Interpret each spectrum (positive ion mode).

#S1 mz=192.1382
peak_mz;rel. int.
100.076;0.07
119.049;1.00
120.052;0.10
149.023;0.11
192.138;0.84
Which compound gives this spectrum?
Ion formula C12H18NO+; adduct and structure open. Class: Benzene and substituted derivatives. Eluted at 3.8 min.
Peaks:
  m/z 100.076 C5H10NO+ (C7H8 lost)
  m/z 119.049 C8H7O+ (C4H11N lost)
  m/z 192.138 C12H18NO+ precursor

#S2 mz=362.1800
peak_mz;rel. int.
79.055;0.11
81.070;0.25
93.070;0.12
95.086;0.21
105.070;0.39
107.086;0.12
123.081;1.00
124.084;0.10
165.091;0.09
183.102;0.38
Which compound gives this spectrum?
C16H28NO8+; most likely C16H24O8 as [M+NH4]+. No structure assigned. Class: Carboxylic acids and derivatives. Eluted at 3.8 min.
Peaks:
  m/z 79.055 C6H7+
  m/z 81.070 C6H9+
  m/z 93.070 C7H9+
  m/z 95.086 C7H11+
  m/z 105.070 C8H9+
  m/z 107.086 C8H11+
  m/z 123.081 C8H11O+
  m/z 165.091 C10H13O2+
  m/z 183.102 C10H15O3+

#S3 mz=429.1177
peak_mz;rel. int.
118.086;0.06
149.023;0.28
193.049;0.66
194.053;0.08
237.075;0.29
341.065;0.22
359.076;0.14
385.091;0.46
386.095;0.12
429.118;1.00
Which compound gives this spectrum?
Ion formula C22H21O9+; adduct and structure open. Class: Carboxylic acids and derivatives. Eluted at 3.8 min.
Peaks:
  m/z 149.023 C8H5O3+
  m/z 193.049 C10H9O4+
  m/z 237.075 C12H13O5+
  m/z 341.065 C18H13O7+ (C4H8O2 lost)
  m/z 359.076 C18H15O8+ (C4H6O lost)
  m/z 385.091 C20H17O8+ (C2H4O lost)
  m/z 429.118 C22H21O9+ precursor

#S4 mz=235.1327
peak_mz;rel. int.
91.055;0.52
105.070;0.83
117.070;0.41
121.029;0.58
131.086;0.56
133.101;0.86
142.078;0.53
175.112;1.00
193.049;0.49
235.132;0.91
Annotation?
Ion formula C14H19O3+; adduct and structure open. Eluted at 3.9 min.
Peaks:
  m/z 91.055 C7H7+
  m/z 105.070 C8H9+
  m/z 117.070 C9H9+
  m/z 121.029 C7H5O2+
  m/z 131.086 C10H11+
  m/z 142.078 C11H10+•
  m/z 175.112 C12H15O+ (C2H4O2 lost)
  m/z 235.132 C14H19O3+ precursor

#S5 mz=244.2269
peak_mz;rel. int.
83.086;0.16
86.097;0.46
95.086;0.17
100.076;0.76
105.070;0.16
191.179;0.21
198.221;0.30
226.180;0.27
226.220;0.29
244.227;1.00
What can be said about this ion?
C14H30NO2+; most likely C14H29NO2 as [M+H]+. No structure assigned. Eluted at 3.8 min.
Peaks:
  m/z 83.086 C6H11+
  m/z 86.097 C5H12N+
  m/z 95.086 C7H11+
  m/z 100.076 C5H10NO+
  m/z 105.070 C8H9+
  m/z 191.179 C14H23+ (2 H2O + NH3 lost)
  m/z 198.221 C13H28N+ (CH2O2 lost)
  m/z 244.227 C14H30NO2+ precursor

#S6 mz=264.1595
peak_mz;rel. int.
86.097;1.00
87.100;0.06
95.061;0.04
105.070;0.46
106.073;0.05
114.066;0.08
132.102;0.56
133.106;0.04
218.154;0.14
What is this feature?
C15H22NO3+; most likely C15H21NO3 as [M+H]+. No structure assigned. Eluted at 3.8 min.
Peaks:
  m/z 86.097 C5H12N+
  m/z 105.070 C8H9+
  m/z 132.102 C6H14NO2+
  m/z 218.154 C14H20NO+ (CH2O2 lost)

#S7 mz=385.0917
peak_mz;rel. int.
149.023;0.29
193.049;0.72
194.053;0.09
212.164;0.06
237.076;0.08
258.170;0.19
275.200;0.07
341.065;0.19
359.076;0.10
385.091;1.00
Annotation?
Ion formula C20H17O8+; adduct and structure open. Eluted at 3.8 min.
Peaks:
  m/z 149.023 C8H5O3+
  m/z 193.049 C10H9O4+
  m/z 237.076 C12H13O5+
  m/z 341.065 C18H13O7+ (C2H4O lost)
  m/z 359.076 C18H15O8+ (C2H2 lost)
  m/z 385.091 C20H17O8+ precursor

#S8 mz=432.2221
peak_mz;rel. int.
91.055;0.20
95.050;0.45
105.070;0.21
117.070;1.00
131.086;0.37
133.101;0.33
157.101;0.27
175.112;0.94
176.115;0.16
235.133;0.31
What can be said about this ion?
C20H34NO9+; most likely C20H30O9 as [M+NH4]+. No structure assigned. Eluted at 3.8 min.
Peaks:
  m/z 91.055 C7H7+
  m/z 95.050 C6H7O+
  m/z 105.070 C8H9+
  m/z 117.070 C9H9+
  m/z 131.086 C10H11+
  m/z 157.101 C12H13+
  m/z 175.112 C12H15O+
  m/z 235.133 C14H19O3+

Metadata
Organism or sample type: Homo sapiens
Mass spectrometer: Q Exactive
Preparation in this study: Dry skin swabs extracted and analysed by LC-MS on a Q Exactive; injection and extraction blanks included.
This injection: time: 12 days since placement; clinical group: post rupture; material: skin swab, left hip (dry swab)
Dataset: Swabs from Forensics Body Decomposition Project
Keywords: Corpse, Swab, Decomposition
